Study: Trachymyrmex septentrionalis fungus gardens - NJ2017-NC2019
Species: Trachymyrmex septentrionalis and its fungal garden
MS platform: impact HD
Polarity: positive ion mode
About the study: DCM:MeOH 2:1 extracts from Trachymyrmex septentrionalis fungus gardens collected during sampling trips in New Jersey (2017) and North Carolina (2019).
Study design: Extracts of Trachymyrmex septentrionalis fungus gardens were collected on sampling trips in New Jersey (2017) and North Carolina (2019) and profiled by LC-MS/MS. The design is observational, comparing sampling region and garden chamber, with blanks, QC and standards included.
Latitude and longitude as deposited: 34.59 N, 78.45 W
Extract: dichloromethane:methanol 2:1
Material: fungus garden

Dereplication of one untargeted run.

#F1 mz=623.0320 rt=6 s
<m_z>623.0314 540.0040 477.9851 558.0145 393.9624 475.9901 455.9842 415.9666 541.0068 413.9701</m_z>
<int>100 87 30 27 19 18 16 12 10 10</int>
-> C20H13FN8O13P+ fits the precursor and fragments; [M+H]+ of C20H12FN8O13P. Structure not assigned.

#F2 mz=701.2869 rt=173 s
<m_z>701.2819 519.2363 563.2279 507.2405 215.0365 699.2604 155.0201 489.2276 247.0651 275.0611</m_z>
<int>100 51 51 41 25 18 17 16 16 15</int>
<ann>"C32H39F2N8O8+ precursor" "" "" "" "" "" "C4H3N4O3+" "" "" ""</ann>
-> Formula only (level 4): C32H38F2N8O8, [M+H]+.
